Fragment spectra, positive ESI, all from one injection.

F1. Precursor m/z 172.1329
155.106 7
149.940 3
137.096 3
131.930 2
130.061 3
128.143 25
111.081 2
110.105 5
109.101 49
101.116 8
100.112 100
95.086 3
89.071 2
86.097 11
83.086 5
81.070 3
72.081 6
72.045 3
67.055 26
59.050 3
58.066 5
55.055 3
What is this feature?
Composition C9H18NO2+; not identified further. RT 7.1 min.
Peak formulas, by exact mass: 67.055: C5H7+ loss of C4H11NO2; 83.086: C6H11+ loss of C3H7NO2; 109.101: C8H13+ loss of CH5NO2; 155.106: C9H15O2+ loss of NH3

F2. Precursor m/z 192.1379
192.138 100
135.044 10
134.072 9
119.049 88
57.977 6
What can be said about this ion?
Composition C12H18NO+; not identified further. RT 7.4 min.
Peak formulas, by exact mass: 119.049: C8H7O+ loss of C4H11N; 134.072: C9H10O+•; 192.138: C12H18NO+ (precursor)

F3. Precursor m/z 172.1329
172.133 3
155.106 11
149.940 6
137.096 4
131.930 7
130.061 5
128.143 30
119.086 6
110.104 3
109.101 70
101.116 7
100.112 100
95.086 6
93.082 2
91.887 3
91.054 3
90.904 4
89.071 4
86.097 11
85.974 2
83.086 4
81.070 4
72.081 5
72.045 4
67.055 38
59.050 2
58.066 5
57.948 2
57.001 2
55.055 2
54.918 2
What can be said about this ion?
Composition C9H18NO2+; not identified further. RT 6.9 min.
Peak formulas, by exact mass: 67.055: C5H7+ loss of C4H11NO2; 81.070: C6H9+ loss of C3H9NO2; 83.086: C6H11+ loss of C3H7NO2; 95.086: C7H11+ loss of C2H7NO2; 109.101: C8H13+ loss of CH5NO2; 119.086: C9H11+ loss of 2 H2O + NH3; 155.106: C9H15O2+ loss of NH3; 172.133: C9H18NO2+ (precursor)

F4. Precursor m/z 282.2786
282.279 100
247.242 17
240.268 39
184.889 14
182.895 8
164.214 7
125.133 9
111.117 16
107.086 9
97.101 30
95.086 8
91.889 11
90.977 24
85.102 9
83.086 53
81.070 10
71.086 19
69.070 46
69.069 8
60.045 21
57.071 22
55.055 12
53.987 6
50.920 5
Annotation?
Composition C18H36NO+; not identified further. RT 7.2 min.
Peak formulas, by exact mass: 55.055: C4H7+; 57.071: C4H9+; 60.045: C2H6NO+; 69.070: C5H9+; 71.086: C5H11+; 81.070: C6H9+; 83.086: C6H11+ loss of C12H25NO; 85.102: C6H13+ loss of C12H23NO; 95.086: C7H11+ loss of C11H25NO; 97.101: C7H13+ loss of C11H23NO; 107.086: C8H11+ loss of C10H25NO; 111.117: C8H15+ loss of C10H21NO; 125.133: C9H17+ loss of C9H19NO; 240.268: C16H34N+ loss of C2H2O; 247.242: C18H31+ loss of H2O + NH3; 282.279: C18H36NO+ (precursor)

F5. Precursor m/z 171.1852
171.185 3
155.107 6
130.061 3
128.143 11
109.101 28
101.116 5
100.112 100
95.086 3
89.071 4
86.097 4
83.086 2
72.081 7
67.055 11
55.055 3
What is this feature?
C10H23N2+; most likely C10H22N2 as [M+H]+. No structure assigned. RT 7.3 min.
Peak formulas, by exact mass: 67.055: C5H7+ loss of C5H16N2; 72.081: C4H10N+ loss of C6H13N; 100.112: C6H14N+ loss of C4H9N; 128.143: C8H18N+ loss of C2H5N; 171.185: C10H23N2+ (precursor)

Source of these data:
Sample origin: Homo sapiens
MS platform: Q Exactive
Study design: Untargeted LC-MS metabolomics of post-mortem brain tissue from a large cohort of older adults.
Material: brain tissue
Title: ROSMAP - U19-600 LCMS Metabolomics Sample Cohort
